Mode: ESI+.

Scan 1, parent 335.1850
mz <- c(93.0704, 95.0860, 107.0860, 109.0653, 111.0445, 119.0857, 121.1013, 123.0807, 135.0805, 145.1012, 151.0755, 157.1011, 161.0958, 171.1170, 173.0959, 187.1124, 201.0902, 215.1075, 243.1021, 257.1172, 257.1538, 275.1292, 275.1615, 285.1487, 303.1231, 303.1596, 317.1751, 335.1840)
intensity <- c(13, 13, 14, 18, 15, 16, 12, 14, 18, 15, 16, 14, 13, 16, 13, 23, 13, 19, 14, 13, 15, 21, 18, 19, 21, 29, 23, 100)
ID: No confident match or formula. It comes off at 495 s.

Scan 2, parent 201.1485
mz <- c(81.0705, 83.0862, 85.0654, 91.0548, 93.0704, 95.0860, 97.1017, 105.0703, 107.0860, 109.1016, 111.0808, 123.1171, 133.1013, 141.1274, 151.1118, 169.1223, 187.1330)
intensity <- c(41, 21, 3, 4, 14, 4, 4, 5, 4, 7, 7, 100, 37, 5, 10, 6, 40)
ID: The ion is C11H21O3+. It comes off at 504 s.
Peak formulas, by exact mass: 81.0705: C6H9+ (loss of C5H12O3); 83.0862: C6H11+ (loss of C5H10O3); 91.0548: C7H7+ (loss of C4H14O3); 93.0704: C7H9+ (loss of C4H12O3); 105.0703: C8H9+ (loss of C3H12O3); 107.0860: C8H11+ (loss of C3H10O3); 109.1016: C8H13+ (loss of C3H8O3); 111.0808: C7H11O+ (loss of C4H10O2); 123.1171: C9H15+ (loss of C2H6O3); 133.1013: C10H13+ (loss of CH8O3); 141.1274: C9H17O+ (loss of C2H4O2); 151.1118: C10H15O+ (loss of CH6O2); 169.1223: C10H17O2+ (loss of CH4O); 187.1330: C10H19O3+ (loss of CH2)

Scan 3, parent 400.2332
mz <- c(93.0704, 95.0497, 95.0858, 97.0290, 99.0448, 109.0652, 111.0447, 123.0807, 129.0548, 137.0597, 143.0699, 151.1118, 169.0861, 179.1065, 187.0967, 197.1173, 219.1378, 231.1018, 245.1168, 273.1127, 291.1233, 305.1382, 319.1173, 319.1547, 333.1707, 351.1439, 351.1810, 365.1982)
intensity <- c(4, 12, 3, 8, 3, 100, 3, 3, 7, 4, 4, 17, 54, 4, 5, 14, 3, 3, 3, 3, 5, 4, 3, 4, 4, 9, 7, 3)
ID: C20H34NO7+; most likely C20H30O7 as [M+NH4]+. No structure assigned. It comes off at 496 s.
Peak formulas, by exact mass: 95.0497: C6H7O+; 97.0290: C5H5O2+; 109.0652: C7H9O+; 129.0548: C6H9O3+; 137.0597: C8H9O2+; 151.1118: C10H15O+; 169.0861: C9H13O3+; 179.1065: C11H15O2+; 187.0967: C9H15O4+; 197.1173: C11H17O3+; 319.1547: C18H23O5+ (loss of C2H11NO2); 333.1707: C19H25O5+ (loss of CH9NO2); 351.1810: C19H27O6+ (loss of CH7NO)

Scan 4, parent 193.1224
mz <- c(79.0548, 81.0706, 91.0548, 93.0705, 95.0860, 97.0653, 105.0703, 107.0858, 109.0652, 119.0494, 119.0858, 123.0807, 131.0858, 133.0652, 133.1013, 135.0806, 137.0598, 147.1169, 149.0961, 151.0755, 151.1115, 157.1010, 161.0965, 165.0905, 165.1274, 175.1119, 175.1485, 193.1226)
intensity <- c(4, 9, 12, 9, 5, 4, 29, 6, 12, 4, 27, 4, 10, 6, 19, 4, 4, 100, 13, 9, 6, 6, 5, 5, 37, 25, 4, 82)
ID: The ion is C12H17O2+. It comes off at 501 s.
Peak formulas, by exact mass: 79.0548: C6H7+ (loss of C6H10O2); 81.0706: C6H9+ (loss of C6H8O2); 91.0548: C7H7+ (loss of C5H10O2); 93.0705: C7H9+ (loss of C5H8O2); 95.0860: C7H11+ (loss of C5H6O2); 97.0653: C6H9O+ (loss of C6H8O); 105.0703: C8H9+ (loss of C4H8O2); 107.0858: C8H11+ (loss of C4H6O2); 109.0652: C7H9O+ (loss of C5H8O); 119.0858: C9H11+ (loss of C3H6O2); 123.0807: C8H11O+ (loss of C4H6O); 131.0858: C10H11+ (loss of C2H6O2); 133.0652: C9H9O+ (loss of C3H8O); 133.1013: C10H13+ (loss of C2H4O2); 147.1169: C11H15+ (loss of CH2O2); 149.0961: C10H13O+ (loss of C2H4O); 151.0755: C9H11O2+ (loss of C3H6); 151.1115: C10H15O+ (loss of C2H2O); 157.1010: C12H13+ (loss of 2 H2O); 161.0965: C11H13O+ (loss of CH4O); 165.0905: C10H13O2+ (loss of C2H4); 165.1274: C11H17O+ (loss of CO); 175.1119: C12H15O+ (loss of H2O); 193.1226: C12H17O2+ (precursor)

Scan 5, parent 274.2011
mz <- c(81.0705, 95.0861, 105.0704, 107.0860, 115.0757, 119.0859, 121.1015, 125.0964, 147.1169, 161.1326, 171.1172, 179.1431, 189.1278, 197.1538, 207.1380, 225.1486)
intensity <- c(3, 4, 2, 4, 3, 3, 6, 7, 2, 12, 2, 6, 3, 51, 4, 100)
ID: The ion is C14H28NO4+. It comes off at 503 s.
Peak formulas, by exact mass: 107.0860: C8H11+ (loss of C6H17NO4); 121.1015: C9H13+ (loss of C5H15NO4); 125.0964: C8H13O+ (loss of C6H15NO3); 161.1326: C12H17+ (loss of C2H11NO4); 179.1431: C12H19O+ (loss of C2H9NO3); 197.1538: C12H21O2+ (loss of C2H7NO2); 207.1380: C13H19O2+ (loss of CH9NO2); 225.1486: C13H21O3+ (loss of CH7NO)

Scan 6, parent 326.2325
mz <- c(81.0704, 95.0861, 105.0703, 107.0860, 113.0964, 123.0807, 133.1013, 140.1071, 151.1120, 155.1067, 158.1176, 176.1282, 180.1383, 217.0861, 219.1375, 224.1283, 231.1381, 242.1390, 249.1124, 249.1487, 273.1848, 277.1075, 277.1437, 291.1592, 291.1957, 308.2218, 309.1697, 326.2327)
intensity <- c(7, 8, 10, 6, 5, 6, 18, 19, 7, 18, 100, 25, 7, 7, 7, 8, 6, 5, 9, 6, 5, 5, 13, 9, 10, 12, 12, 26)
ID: The ion is C18H32NO4+. It comes off at 493 s.
Peak formulas, by exact mass: 81.0704: C6H9+; 95.0861: C7H11+; 105.0703: C8H9+; 107.0860: C8H11+; 113.0964: C7H13O+; 123.0807: C8H11O+; 133.1013: C10H13+ (loss of C8H19NO4); 140.1071: C8H14NO+ (loss of C10H18O3); 151.1120: C10H15O+ (loss of C8H17NO3); 155.1067: C9H15O2+ (loss of C9H17NO2); 158.1176: C8H16NO2+ (loss of C10H16O2); 176.1282: C8H18NO3+ (loss of C10H14O); 180.1383: C11H18NO+ (loss of C7H14O3); 224.1283: C12H18NO3+ (loss of C6H14O); 231.1381: C15H19O2+ (loss of C3H13NO2); 242.1390: C12H20NO4+ (loss of C6H12); 249.1487: C15H21O3+ (loss of C3H11NO); 273.1848: C18H25O2+ (loss of 2 H2O + NH3); 291.1957: C18H27O3+ (loss of H2O + NH3); 308.2218: C18H30NO3+ (loss of H2O); 326.2327: C18H32NO4+ (precursor)

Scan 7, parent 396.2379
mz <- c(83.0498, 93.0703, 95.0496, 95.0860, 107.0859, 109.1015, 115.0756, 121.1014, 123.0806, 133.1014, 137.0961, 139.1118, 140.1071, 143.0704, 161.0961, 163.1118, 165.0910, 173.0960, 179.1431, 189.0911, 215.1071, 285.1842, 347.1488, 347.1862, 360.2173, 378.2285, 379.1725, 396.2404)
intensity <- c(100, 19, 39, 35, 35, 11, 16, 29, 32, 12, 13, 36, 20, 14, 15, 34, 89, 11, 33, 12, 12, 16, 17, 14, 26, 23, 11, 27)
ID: The ion is C21H34NO6+. It comes off at 490 s.
Peak formulas, by exact mass: 83.0498: C5H7O+; 93.0703: C7H9+; 95.0496: C6H7O+; 95.0860: C7H11+; 107.0859: C8H11+; 109.1015: C8H13+; 115.0756: C6H11O2+; 121.1014: C9H13+; 123.0806: C8H11O+; 133.1014: C10H13+; 137.0961: C9H13O+; 139.1118: C9H15O+; 140.1071: C8H14NO+; 143.0704: C7H11O3+; 161.0961: C11H13O+; 163.1118: C11H15O+; 165.0910: C10H13O2+; 173.0960: C12H13O+; 179.1431: C12H19O+; 189.0911: C12H13O2+; 215.1071: C14H15O2+ (loss of C7H19NO4); 347.1862: C20H27O5+ (loss of CH7NO); 360.2173: C21H30NO4+ (loss of 2 H2O); 378.2285: C21H32NO5+ (loss of H2O); 396.2404: C21H34NO6+ (precursor)

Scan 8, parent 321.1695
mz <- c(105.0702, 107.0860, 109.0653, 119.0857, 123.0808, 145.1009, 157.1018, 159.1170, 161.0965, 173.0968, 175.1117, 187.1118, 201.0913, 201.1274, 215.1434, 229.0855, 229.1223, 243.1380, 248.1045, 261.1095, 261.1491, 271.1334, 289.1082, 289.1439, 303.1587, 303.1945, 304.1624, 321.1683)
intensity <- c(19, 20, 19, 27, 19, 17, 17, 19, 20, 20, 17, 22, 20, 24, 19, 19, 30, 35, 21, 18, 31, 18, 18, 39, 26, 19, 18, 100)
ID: No confident match or formula. It comes off at 497 s.

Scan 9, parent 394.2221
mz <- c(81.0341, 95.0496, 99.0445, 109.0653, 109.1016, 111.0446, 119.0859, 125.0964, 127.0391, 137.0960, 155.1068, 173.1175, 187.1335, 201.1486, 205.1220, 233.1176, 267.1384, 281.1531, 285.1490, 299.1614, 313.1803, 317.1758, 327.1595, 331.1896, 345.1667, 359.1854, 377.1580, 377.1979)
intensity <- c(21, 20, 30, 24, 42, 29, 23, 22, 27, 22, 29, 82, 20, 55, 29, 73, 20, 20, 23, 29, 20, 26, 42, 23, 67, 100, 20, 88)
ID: Ion formula probably C21H32NO6+. It comes off at 497 s.
Peak formulas, by exact mass: 81.0341: C5H5O+; 95.0496: C6H7O+; 99.0445: C5H7O2+; 109.0653: C7H9O+; 109.1016: C8H13+; 111.0446: C6H7O2+; 119.0859: C9H11+; 125.0964: C8H13O+; 127.0391: C6H7O3+; 137.0960: C9H13O+; 155.1068: C9H15O2+; 173.1175: C9H17O3+; 187.1335: C10H19O3+; 201.1486: C11H21O3+ (loss of C10H11NO3); 205.1220: C13H17O2+ (loss of C8H15NO4); 233.1176: C14H17O3+ (loss of C7H15NO3); 267.1384: C18H19O2+ (loss of C3H13NO4); 285.1490: C18H21O3+ (loss of C3H11NO3); 313.1803: C20H25O3+ (loss of CH7NO3); 317.1758: C19H25O4+ (loss of C2H7NO2); 327.1595: C20H23O4+ (loss of CH9NO2); 359.1854: C21H27O5+ (loss of H2O + NH3); 377.1979: C21H29O6+ (loss of NH3)

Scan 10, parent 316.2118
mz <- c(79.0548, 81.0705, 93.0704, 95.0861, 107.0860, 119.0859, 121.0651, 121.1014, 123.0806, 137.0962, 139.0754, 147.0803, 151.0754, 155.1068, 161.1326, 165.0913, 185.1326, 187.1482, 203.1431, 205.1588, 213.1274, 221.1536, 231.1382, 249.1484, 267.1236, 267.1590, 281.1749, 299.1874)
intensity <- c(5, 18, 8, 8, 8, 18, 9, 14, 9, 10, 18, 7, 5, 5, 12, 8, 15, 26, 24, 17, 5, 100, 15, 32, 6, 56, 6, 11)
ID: The ion is C16H30NO5+. It comes off at 492 s.
Peak formulas, by exact mass: 79.0548: C6H7+; 81.0705: C6H9+; 93.0704: C7H9+; 95.0861: C7H11+; 107.0860: C8H11+; 119.0859: C9H11+ (loss of C7H19NO5); 121.0651: C8H9O+ (loss of C8H21NO4); 121.1014: C9H13+ (loss of C7H17NO5); 123.0806: C8H11O+ (loss of C8H19NO4); 137.0962: C9H13O+ (loss of C7H17NO4); 139.0754: C8H11O2+ (loss of C8H19NO3); 147.0803: C10H11O+ (loss of C6H19NO4); 151.0754: C9H11O2+ (loss of C7H19NO3); 155.1068: C9H15O2+ (loss of C7H15NO3); 161.1326: C12H17+ (loss of C4H13NO5); 165.0913: C10H13O2+ (loss of C6H17NO3); 185.1326: C14H17+ (loss of C2H13NO5); 187.1482: C14H19+ (loss of C2H11NO5); 203.1431: C14H19O+ (loss of C2H11NO4); 205.1588: C14H21O+ (loss of C2H9NO4); 213.1274: C15H17O+ (loss of CH13NO4); 221.1536: C14H21O2+ (loss of C2H9NO3); 231.1382: C15H19O2+ (loss of CH11NO3); 249.1484: C15H21O3+ (loss of CH9NO2); 267.1590: C15H23O4+ (loss of CH7NO); 281.1749: C16H25O4+ (loss of H2O + NH3)

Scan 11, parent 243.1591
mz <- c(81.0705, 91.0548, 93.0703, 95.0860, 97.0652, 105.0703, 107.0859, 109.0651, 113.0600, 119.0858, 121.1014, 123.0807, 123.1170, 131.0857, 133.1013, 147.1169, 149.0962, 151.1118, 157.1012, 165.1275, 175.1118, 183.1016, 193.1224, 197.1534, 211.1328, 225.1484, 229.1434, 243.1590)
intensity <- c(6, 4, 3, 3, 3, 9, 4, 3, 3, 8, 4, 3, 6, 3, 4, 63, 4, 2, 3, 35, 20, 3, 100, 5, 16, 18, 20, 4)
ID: The ion is C13H23O4+. It comes off at 501 s.
Peak formulas, by exact mass: 81.0705: C6H9+ (loss of C7H14O4); 91.0548: C7H7+ (loss of C6H16O4); 105.0703: C8H9+ (loss of C5H14O4); 119.0858: C9H11+ (loss of C4H12O4); 123.1170: C9H15+ (loss of C4H8O4); 133.1013: C10H13+ (loss of C3H10O4); 147.1169: C11H15+ (loss of C2H8O4); 165.1275: C11H17O+ (loss of C2H6O3); 175.1118: C12H15O+ (loss of CH8O3); 193.1224: C12H17O2+ (loss of CH6O2); 197.1534: C12H21O2+ (loss of CH2O2); 211.1328: C12H19O3+ (loss of CH4O); 225.1484: C13H21O3+ (loss of H2O); 229.1434: C12H21O4+ (loss of CH2); 243.1590: C13H23O4+ (precursor)

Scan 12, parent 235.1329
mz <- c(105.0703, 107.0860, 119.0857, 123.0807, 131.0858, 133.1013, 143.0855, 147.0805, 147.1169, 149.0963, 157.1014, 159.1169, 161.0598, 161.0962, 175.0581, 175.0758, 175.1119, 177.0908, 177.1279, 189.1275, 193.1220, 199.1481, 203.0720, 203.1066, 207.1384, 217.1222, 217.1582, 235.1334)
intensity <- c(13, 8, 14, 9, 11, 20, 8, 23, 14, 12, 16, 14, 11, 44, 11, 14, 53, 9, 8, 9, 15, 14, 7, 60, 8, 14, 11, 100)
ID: The ion is C14H19O3+. It comes off at 502 s.
Peak formulas, by exact mass: 105.0703: C8H9+ (loss of C6H10O3); 107.0860: C8H11+ (loss of C6H8O3); 119.0857: C9H11+ (loss of C5H8O3); 123.0807: C8H11O+ (loss of C6H8O2); 131.0858: C10H11+ (loss of C4H8O3); 133.1013: C10H13+ (loss of C4H6O3); 143.0855: C11H11+ (loss of C3H8O3); 147.0805: C10H11O+ (loss of C4H8O2); 147.1169: C11H15+ (loss of C3H4O3); 149.0963: C10H13O+ (loss of C4H6O2); 157.1014: C12H13+ (loss of C2H6O3); 159.1169: C12H15+ (loss of C2H4O3); 161.0598: C10H9O2+ (loss of C4H10O); 161.0962: C11H13O+ (loss of C3H6O2); 175.0758: C11H11O2+ (loss of C3H8O); 175.1119: C12H15O+ (loss of C2H4O2); 177.0908: C11H13O2+ (loss of C3H6O); 177.1279: C12H17O+ (loss of C2H2O2); 189.1275: C13H17O+ (loss of CH2O2); 193.1220: C12H17O2+ (loss of C2H2O); 203.1066: C13H15O2+ (loss of CH4O); 207.1384: C13H19O2+ (loss of CO); 217.1222: C14H17O2+ (loss of H2O); 235.1334: C14H19O3+ (precursor)

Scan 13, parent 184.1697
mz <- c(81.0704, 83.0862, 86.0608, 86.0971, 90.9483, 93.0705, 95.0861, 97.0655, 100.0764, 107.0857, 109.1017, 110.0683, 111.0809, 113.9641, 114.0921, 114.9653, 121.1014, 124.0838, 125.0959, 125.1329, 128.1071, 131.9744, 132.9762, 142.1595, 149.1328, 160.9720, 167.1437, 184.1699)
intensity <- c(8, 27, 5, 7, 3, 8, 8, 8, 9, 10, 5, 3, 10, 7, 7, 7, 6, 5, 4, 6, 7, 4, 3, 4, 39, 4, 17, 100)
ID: The ion is C11H22NO+. It comes off at 497 s.
Structure candidates for C11H23NO2 [M+H-H2O]+, most likely first: 3-hydroxyundecanamide, CCCCCCCCC(O)CC(N)=O (5%); something else (95%)
Peak formulas, by exact mass: 81.0704: C6H9+ (loss of C5H13NO); 83.0862: C6H11+ (loss of C5H11NO); 86.0608: C4H8NO+ (loss of C7H14); 86.0971: C5H12N+ (loss of C6H10O); 93.0705: C7H9+ (loss of C4H13NO); 95.0861: C7H11+ (loss of C4H11NO); 97.0655: C6H9O+ (loss of C5H13N); 100.0764: C5H10NO+ (loss of C6H12); 107.0857: C8H11+ (loss of C3H11NO); 109.1017: C8H13+ (loss of C3H9NO); 111.0809: C7H11O+ (loss of C4H11N); 114.0921: C6H12NO+ (loss of C5H10); 121.1014: C9H13+ (loss of C2H9NO); 125.0959: C8H13O+ (loss of C3H9N); 125.1329: C9H17+ (loss of C2H5NO); 128.1071: C7H14NO+ (loss of C4H8); 142.1595: C9H20N+ (loss of C2H2O); 149.1328: C11H17+ (loss of H2O + NH3); 167.1437: C11H19O+ (loss of NH3); 184.1699: C11H22NO+ (precursor)

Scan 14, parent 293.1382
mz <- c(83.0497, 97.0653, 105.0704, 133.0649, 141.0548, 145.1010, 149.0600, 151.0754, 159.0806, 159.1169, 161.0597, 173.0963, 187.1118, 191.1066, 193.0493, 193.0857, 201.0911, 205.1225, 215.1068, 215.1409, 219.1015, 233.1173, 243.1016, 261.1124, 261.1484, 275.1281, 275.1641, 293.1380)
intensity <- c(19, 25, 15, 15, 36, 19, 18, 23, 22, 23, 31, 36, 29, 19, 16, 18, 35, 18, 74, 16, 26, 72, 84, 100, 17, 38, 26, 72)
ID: The ion is C16H21O5+. It comes off at 492 s.
Peak formulas, by exact mass: 83.0497: C5H7O+; 97.0653: C6H9O+ (loss of C10H12O4); 105.0704: C8H9+ (loss of C8H12O5); 133.0649: C9H9O+ (loss of C7H12O4); 141.0548: C7H9O3+ (loss of C9H12O2); 145.1010: C11H13+ (loss of C5H8O5); 149.0600: C9H9O2+ (loss of C7H12O3); 151.0754: C9H11O2+ (loss of C7H10O3); 159.0806: C11H11O+ (loss of C5H10O4); 159.1169: C12H15+ (loss of C4H6O5); 161.0597: C10H9O2+ (loss of C6H12O3); 173.0963: C12H13O+ (loss of C4H8O4); 187.1118: C13H15O+ (loss of C3H6O4); 191.1066: C12H15O2+ (loss of C4H6O3); 193.0493: C10H9O4+ (loss of C6H12O); 193.0857: C11H13O3+ (loss of C5H8O2); 201.0911: C13H13O2+ (loss of C3H8O3); 205.1225: C13H17O2+ (loss of C3H4O3); 215.1068: C14H15O2+ (loss of C2H6O3); 219.1015: C13H15O3+ (loss of C3H6O2); 233.1173: C14H17O3+ (loss of C2H4O2); 243.1016: C15H15O3+ (loss of CH6O2); 261.1124: C15H17O4+ (loss of CH4O); 275.1281: C16H19O4+ (loss of H2O); 293.1380: C16H21O5+ (precursor)

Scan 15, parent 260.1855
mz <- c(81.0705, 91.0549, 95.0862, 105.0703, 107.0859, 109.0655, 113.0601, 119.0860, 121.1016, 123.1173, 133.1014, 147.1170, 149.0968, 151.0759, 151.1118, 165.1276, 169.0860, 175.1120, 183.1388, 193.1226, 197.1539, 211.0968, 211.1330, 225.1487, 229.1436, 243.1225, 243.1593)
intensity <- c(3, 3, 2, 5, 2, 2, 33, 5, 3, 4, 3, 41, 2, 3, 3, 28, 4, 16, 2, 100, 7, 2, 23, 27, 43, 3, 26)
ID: The ion is C13H26NO4+. It comes off at 503 s.
Peak formulas, by exact mass: 105.0703: C8H9+ (loss of C5H17NO4); 113.0601: C6H9O2+ (loss of C7H17NO2); 119.0860: C9H11+ (loss of C4H15NO4); 147.1170: C11H15+ (loss of C2H11NO4); 165.1276: C11H17O+ (loss of C2H9NO3); 175.1120: C12H15O+ (loss of CH11NO3); 193.1226: C12H17O2+ (loss of CH9NO2); 197.1539: C12H21O2+ (loss of CH5NO2); 211.1330: C12H19O3+ (loss of CH7NO); 225.1487: C13H21O3+ (loss of H2O + NH3); 229.1436: C12H21O4+ (loss of CH5N); 243.1593: C13H23O4+ (loss of NH3)

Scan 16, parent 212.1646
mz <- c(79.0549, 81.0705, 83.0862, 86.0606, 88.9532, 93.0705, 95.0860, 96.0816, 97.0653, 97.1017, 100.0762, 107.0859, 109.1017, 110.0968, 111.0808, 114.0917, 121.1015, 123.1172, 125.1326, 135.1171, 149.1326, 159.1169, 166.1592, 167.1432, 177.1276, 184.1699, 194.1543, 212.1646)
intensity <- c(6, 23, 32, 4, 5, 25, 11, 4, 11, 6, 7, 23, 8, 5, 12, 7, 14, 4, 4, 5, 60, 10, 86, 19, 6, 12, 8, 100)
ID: The ion is C12H22NO2+. It comes off at 497 s.
Peak formulas, by exact mass: 79.0549: C6H7+ (loss of C6H15NO2); 81.0705: C6H9+ (loss of C6H13NO2); 83.0862: C6H11+ (loss of C6H11NO2); 86.0606: C4H8NO+ (loss of C8H14O); 93.0705: C7H9+ (loss of C5H13NO2); 95.0860: C7H11+ (loss of C5H11NO2); 96.0816: C6H10N+ (loss of C6H12O2); 97.0653: C6H9O+ (loss of C6H13NO); 97.1017: C7H13+ (loss of C5H9NO2); 100.0762: C5H10NO+ (loss of C7H12O); 107.0859: C8H11+ (loss of C4H11NO2); 109.1017: C8H13+ (loss of C4H9NO2); 110.0968: C7H12N+ (loss of C5H10O2); 111.0808: C7H11O+ (loss of C5H11NO); 114.0917: C6H12NO+ (loss of C6H10O); 121.1015: C9H13+ (loss of C3H9NO2); 123.1172: C9H15+ (loss of C3H7NO2); 125.1326: C9H17+ (loss of C3H5NO2); 135.1171: C10H15+ (loss of C2H7NO2); 149.1326: C11H17+ (loss of CH5NO2); 159.1169: C12H15+ (loss of 2 H2O + NH3); 166.1592: C11H20N+ (loss of CH2O2); 167.1432: C11H19O+ (loss of CH3NO); 177.1276: C12H17O+ (loss of H2O + NH3); 184.1699: C11H22NO+ (loss of CO); 194.1543: C12H20NO+ (loss of H2O); 212.1646: C12H22NO2+ (precursor)

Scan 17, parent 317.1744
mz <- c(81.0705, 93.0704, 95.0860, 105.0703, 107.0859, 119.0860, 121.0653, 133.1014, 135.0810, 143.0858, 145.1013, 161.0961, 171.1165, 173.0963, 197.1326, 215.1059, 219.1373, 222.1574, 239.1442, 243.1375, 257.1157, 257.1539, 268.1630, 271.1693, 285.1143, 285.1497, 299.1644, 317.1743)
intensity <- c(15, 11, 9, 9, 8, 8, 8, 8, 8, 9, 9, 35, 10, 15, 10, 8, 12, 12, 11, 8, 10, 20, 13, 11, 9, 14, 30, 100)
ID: The ion is C19H25O4+. It comes off at 494 s.
Peak formulas, by exact mass: 81.0705: C6H9+; 93.0704: C7H9+; 95.0860: C7H11+; 105.0703: C8H9+; 107.0859: C8H11+; 119.0860: C9H11+ (loss of C10H14O4); 121.0653: C8H9O+ (loss of C11H16O3); 133.1014: C10H13+ (loss of C9H12O4); 135.0810: C9H11O+ (loss of C10H14O3); 143.0858: C11H11+ (loss of C8H14O4); 145.1013: C11H13+ (loss of C8H12O4); 161.0961: C11H13O+ (loss of C8H12O3); 171.1165: C13H15+ (loss of C6H10O4); 173.0963: C12H13O+ (loss of C7H12O3); 197.1326: C15H17+ (loss of C4H8O4); 239.1442: C17H19O+ (loss of C2H6O3); 257.1539: C17H21O2+ (loss of C2H4O2); 271.1693: C18H23O2+ (loss of CH2O2); 285.1497: C18H21O3+ (loss of CH4O); 299.1644: C19H23O3+ (loss of H2O); 317.1743: C19H25O4+ (precursor)

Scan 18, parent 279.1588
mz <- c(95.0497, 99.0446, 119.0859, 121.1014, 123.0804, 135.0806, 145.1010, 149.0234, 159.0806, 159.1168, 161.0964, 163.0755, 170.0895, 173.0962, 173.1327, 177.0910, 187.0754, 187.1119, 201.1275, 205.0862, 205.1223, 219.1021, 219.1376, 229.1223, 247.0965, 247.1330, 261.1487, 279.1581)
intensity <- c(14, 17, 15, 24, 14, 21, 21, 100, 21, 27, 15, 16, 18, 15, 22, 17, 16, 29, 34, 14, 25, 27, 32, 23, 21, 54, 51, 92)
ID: The ion is C16H23O4+. It comes off at 493 s.
Peak formulas, by exact mass: 95.0497: C6H7O+ (loss of C10H16O3); 99.0446: C5H7O2+ (loss of C11H16O2); 119.0859: C9H11+ (loss of C7H12O4); 121.1014: C9H13+ (loss of C7H10O4); 123.0804: C8H11O+ (loss of C8H12O3); 135.0806: C9H11O+ (loss of C7H12O3); 145.1010: C11H13+ (loss of C5H10O4); 149.0234: C8H5O3+ (loss of C8H18O); 159.0806: C11H11O+ (loss of C5H12O3); 159.1168: C12H15+ (loss of C4H8O4); 161.0964: C11H13O+ (loss of C5H10O3); 163.0755: C10H11O2+ (loss of C6H12O2); 173.0962: C12H13O+ (loss of C4H10O3); 173.1327: C13H17+ (loss of C3H6O4); 177.0910: C11H13O2+ (loss of C5H10O2); 187.1119: C13H15O+ (loss of C3H8O3); 201.1275: C14H17O+ (loss of C2H6O3); 205.0862: C12H13O3+ (loss of C4H10O); 205.1223: C13H17O2+ (loss of C3H6O2); 219.1021: C13H15O3+ (loss of C3H8O); 219.1376: C14H19O2+ (loss of C2H4O2); 229.1223: C15H17O2+ (loss of CH6O2); 247.1330: C15H19O3+ (loss of CH4O); 261.1487: C16H21O3+ (loss of H2O); 279.1581: C16H23O4+ (precursor)

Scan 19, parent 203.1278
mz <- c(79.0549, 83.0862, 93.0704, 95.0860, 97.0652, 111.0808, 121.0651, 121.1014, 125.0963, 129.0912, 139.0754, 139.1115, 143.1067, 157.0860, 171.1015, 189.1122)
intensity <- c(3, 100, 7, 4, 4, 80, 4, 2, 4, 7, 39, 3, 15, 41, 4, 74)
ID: C10H19O4+; most likely C10H18O4 as [M+H]+. No structure assigned. Likely class: Fatty Acyls. It comes off at 491 s.
Structure candidates for C10H18O4 [M+H]+, most likely first: 8-ethoxy-8-oxooctanoic acid, CCOC(=O)CCCCCCC(=O)O (18%); Dimethyl suberate, COC(=O)CCCCCCC(=O)OC (13%); Sebacic acid, O=C(O)CCCCCCCCC(=O)O (9%); COC(=O)CCCCCCCC(=O)O (8%); something else (52%)
Peak formulas, by exact mass: 83.0862: C6H11+ (loss of C4H8O4); 93.0704: C7H9+ (loss of C3H10O4); 95.0860: C7H11+ (loss of C3H8O4); 97.0652: C6H9O+ (loss of C4H10O3); 111.0808: C7H11O+ (loss of C3H8O3); 121.0651: C8H9O+ (loss of C2H10O3); 129.0912: C7H13O2+ (loss of C3H6O2); 139.0754: C8H11O2+ (loss of C2H8O2); 143.1067: C8H15O2+ (loss of C2H4O2); 157.0860: C8H13O3+ (loss of C2H6O); 171.1015: C9H15O3+ (loss of CH4O); 189.1122: C9H17O4+ (loss of CH2)

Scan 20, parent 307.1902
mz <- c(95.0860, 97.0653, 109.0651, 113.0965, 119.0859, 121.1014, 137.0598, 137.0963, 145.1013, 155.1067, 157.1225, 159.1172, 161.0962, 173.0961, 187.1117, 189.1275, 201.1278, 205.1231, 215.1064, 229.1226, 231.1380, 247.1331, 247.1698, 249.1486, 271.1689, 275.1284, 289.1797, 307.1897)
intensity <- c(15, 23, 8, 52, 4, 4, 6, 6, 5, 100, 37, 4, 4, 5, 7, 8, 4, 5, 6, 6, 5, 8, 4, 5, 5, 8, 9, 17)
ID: The ion is C18H27O4+. It comes off at 493 s.
Peak formulas, by exact mass: 95.0860: C7H11+; 97.0653: C6H9O+; 109.0651: C7H9O+ (loss of C11H18O3); 113.0965: C7H13O+ (loss of C11H14O3); 119.0859: C9H11+ (loss of C9H16O4); 137.0598: C8H9O2+ (loss of C10H18O2); 137.0963: C9H13O+ (loss of C9H14O3); 145.1013: C11H13+ (loss of C7H14O4); 155.1067: C9H15O2+ (loss of C9H12O2); 157.1225: C9H17O2+ (loss of C9H10O2); 159.1172: C12H15+ (loss of C6H12O4); 173.0961: C12H13O+ (loss of C6H14O3); 187.1117: C13H15O+ (loss of C5H12O3); 189.1275: C13H17O+ (loss of C5H10O3); 201.1278: C14H17O+ (loss of C4H10O3); 205.1231: C13H17O2+ (loss of C5H10O2); 229.1226: C15H17O2+ (loss of C3H10O2); 231.1380: C15H19O2+ (loss of C3H8O2); 247.1331: C15H19O3+ (loss of C3H8O); 247.1698: C16H23O2+ (loss of C2H4O2); 249.1486: C15H21O3+ (loss of C3H6O); 271.1689: C18H23O2+ (loss of 2 H2O); 289.1797: C18H25O3+ (loss of H2O); 307.1897: C18H27O4+ (precursor)

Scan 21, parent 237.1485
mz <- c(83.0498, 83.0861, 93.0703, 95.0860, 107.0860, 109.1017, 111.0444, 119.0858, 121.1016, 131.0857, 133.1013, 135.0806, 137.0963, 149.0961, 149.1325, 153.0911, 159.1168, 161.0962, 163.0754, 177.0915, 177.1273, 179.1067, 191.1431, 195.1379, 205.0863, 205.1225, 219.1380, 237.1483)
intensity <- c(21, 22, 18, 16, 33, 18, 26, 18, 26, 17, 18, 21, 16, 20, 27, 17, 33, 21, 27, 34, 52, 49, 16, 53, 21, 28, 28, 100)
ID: C14H21O3+; most likely C14H20O3 as [M+H]+. No structure assigned. It comes off at 495 s.
Peak formulas, by exact mass: 83.0498: C5H7O+ (loss of C9H14O2); 83.0861: C6H11+ (loss of C8H10O3); 93.0703: C7H9+ (loss of C7H12O3); 95.0860: C7H11+ (loss of C7H10O3); 107.0860: C8H11+ (loss of C6H10O3); 109.1017: C8H13+ (loss of C6H8O3); 111.0444: C6H7O2+ (loss of C8H14O); 119.0858: C9H11+ (loss of C5H10O3); 121.1016: C9H13+ (loss of C5H8O3); 131.0857: C10H11+ (loss of C4H10O3); 133.1013: C10H13+ (loss of C4H8O3); 135.0806: C9H11O+ (loss of C5H10O2); 137.0963: C9H13O+ (loss of C5H8O2); 149.0961: C10H13O+ (loss of C4H8O2); 149.1325: C11H17+ (loss of C3H4O3); 153.0911: C9H13O2+ (loss of C5H8O); 159.1168: C12H15+ (loss of C2H6O3); 161.0962: C11H13O+ (loss of C3H8O2); 163.0754: C10H11O2+ (loss of C4H10O); 177.0915: C11H13O2+ (loss of C3H8O); 177.1273: C12H17O+ (loss of C2H4O2); 179.1067: C11H15O2+ (loss of C3H6O); 191.1431: C13H19O+ (loss of CH2O2); 195.1379: C12H19O2+ (loss of C2H2O); 205.1225: C13H17O2+ (loss of CH4O); 219.1380: C14H19O2+ (loss of H2O); 237.1483: C14H21O3+ (precursor)

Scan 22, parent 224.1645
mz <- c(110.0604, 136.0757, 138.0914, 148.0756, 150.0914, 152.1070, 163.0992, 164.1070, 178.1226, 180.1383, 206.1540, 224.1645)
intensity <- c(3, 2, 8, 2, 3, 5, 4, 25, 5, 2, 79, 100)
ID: C13H22NO2+; most likely C13H21NO2 as [M+H]+. No structure assigned. It comes off at 491 s.
Peak formulas, by exact mass: 110.0604: C6H8NO+ (loss of C7H14O); 138.0914: C8H12NO+ (loss of C5H10O); 150.0914: C9H12NO+ (loss of C4H10O); 152.1070: C9H14NO+ (loss of C4H8O); 164.1070: C10H14NO+ (loss of C3H8O); 178.1226: C11H16NO+ (loss of C2H6O); 206.1540: C13H20NO+ (loss of H2O); 224.1645: C13H22NO2+ (precursor)

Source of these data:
Source given for the study: environmental samples
Instrument: Q Exactive
Preparation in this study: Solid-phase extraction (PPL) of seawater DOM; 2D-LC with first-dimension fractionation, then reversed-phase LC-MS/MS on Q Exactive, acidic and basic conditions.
Material: seawater dissolved organic matter
Setting: surface seawater, pier
Method: acidic mobile phase
Project: 2D-DOM I
MassIVE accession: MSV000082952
